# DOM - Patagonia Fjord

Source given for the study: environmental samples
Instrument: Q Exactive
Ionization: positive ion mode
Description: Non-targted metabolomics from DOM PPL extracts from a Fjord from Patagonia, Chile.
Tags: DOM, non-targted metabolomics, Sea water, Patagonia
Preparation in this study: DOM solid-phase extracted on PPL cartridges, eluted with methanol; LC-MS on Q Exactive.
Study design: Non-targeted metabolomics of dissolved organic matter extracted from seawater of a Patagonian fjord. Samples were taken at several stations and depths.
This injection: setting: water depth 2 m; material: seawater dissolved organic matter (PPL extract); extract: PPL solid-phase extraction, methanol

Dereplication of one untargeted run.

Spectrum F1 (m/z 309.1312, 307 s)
309.1311	999	precursor
251.0891	859	C11H16NaO5+ loss of C3H6O
291.1235	51
191.0681	51	C9H12NaO3+
193.0836	49	C9H14NaO3+
249.1098	48	C12H18NaO4+ loss of C2H4O2
203.1057	44
221.1155	42	C11H18NaO3+ loss of C3H4O3
245.1163	37
ID: C14H22NaO6+; most likely C14H22O6 as [M+Na]+. No structure assigned. Confidence 0.93.

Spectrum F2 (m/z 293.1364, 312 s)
293.1358	999	precursor
235.0942	139	C11H16NaO4+ loss of C3H6O
158.0966	31
275.1285	27
233.1136	23
247.1320	22
229.1221	22
276.1227	17
187.1115	17	C13H15O+
201.1275	15	C14H17O+ loss of H5NaO4
123.0804	15
207.1136	14
159.1170	14	C12H15+
175.1119	13	C12H15O+
257.1181	13
157.1011	13	C12H13+
109.0649	12	C7H9O+
173.0963	12	C12H13O+
248.1285	12
119.0857	12	C9H11+
215.1057	12
105.0698	11	C8H9+
201.0907	11	C13H13O2+ loss of CH9NaO3
235.1285	11
173.1326	11	C13H17+
177.0909	11	C11H13O2+
145.1012	11	C11H13+
205.1215	11	C13H17O2+ loss of CH5NaO3
ID: Composition C14H22NaO5+; not identified further. Another ion of the same compound would help confirm this. Confidence 0.96.

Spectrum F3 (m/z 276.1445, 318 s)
171.1017	999	C9H15O3+
241.1073	479	C12H17O5+ loss of H2O + NH3
111.0805	330	C7H11O+
153.0911	310	C9H13O2+
125.0962	253	C8H13O+
199.0965	251	C10H15O4+ loss of C2H7NO2
111.0441	246	C6H7O2+
83.0493	73	C5H7O+
181.0861	70	C10H13O3+ loss of C2H9NO3
135.0805	65	C9H11O+
107.0856	55	C8H11+
143.1067	51	C8H15O2+
113.0598	47	C6H9O2+
99.0442	45	C5H7O2+
122.0965	45
ID: Composition C12H22NO6+; not identified further. Confidence 0.99.

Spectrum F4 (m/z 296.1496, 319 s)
149.0961	999	C10H13O+
148.1120	958	C10H14N+
232.1333	417	C14H18NO2+ loss of CH2O2 + H2O
250.1438	389	C14H20NO3+ loss of CH2O2
166.1226	348	C10H16NO+
101.0597	215	C5H9O2+
131.0855	186	C10H11+
296.1494	120	precursor
109.0648	108	C7H9O+
278.1385	86	C15H20NO4+ loss of H2O
85.0285	81	C4H5O2+
121.1012	71
121.0648	50	C8H9O+
147.0804	50	C10H11O+
ID: C15H22NO5+; most likely C15H21NO5 as [M+H]+. No structure assigned. Confidence 0.82.
Possible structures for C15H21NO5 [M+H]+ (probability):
  CC(NC(CCC(=O)O)C(=O)O)=C1C(=O)CC2C1C2(C)C (in silico) 10%
  not listed 90%

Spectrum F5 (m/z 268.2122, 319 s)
117.0911	999	C6H13O2+
89.0598	225	C4H9O2+
251.1856	144	C12H27O5+ loss of NH3
161.1174	132
222.1488	91
245.0702	82
250.1478	65
133.0860	63	C6H13O3+
149.0963	53
204.1381	52
227.0593	48
117.0546	47	C5H9O3+
ID: C12H30NO5+; most likely C12H26O5 as [M+NH4]+. No structure assigned. Confidence 0.96.
Possible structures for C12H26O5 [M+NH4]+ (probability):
  3,6,9,12,15-Pentaoxaheptadecane, CCOCCOCCOCCOCCOCC 27%
  not listed 73%

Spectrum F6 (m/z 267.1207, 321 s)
267.1207	999	precursor
207.0994	807	C10H16NaO3+ loss of C2H4O2
209.1173	363	C12H17O3+ loss of H3NaO2
113.0597	310	C6H9O2+
249.1484	270
133.1012	193	C10H13+
123.0805	176
139.0747	171	C8H11O2+
191.1065	161	C12H15O2+ loss of H5NaO3
189.1274	156
207.1380	154
231.1380	143
161.1325	142
149.0962	136	C10H13O+
99.0441	135	C5H7O2+
97.0649	131	C6H9O+
167.1068	108	C10H15O2+
109.0649	107	C7H9O+
119.0856	107	C9H11+
161.0962	103	C11H13O+
121.1012	103
249.1119	100
111.0805	96	C7H11O+
163.1116	93	C11H15O+
125.0598	89	C7H9O2+
107.0856	83	C8H11+
189.0911	81	C12H13O2+ loss of H7NaO3
135.0804	80	C9H11O+
ID: Composition C12H20NaO5+; not identified further. Another ion of the same compound would help confirm this. Confidence 0.92.

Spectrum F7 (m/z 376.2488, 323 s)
376.2486	999	precursor
164.1071	278	C10H14NO+
182.1177	135	C10H16NO2+
136.1122	30	C9H14N+
ID: Composition C22H34NO4+; not identified further. Confidence 0.99.

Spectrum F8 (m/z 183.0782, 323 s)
98.9841	999	H4O4P+ loss of C6H12
127.0154	370	C2H8O4P+ loss of C4H8
155.0467	114	C4H12O4P+ loss of C2H4
123.0804	103
ID: C6H15O4P, seen as [M+H]+; assigned to Triethyl phosphate, CCOP(=O)(OCC)OCC. Confidence 0.98.
Possible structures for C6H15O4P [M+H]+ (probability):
  Triethyl phosphate, CCOP(=O)(OCC)OCC 98%
  not listed 2%
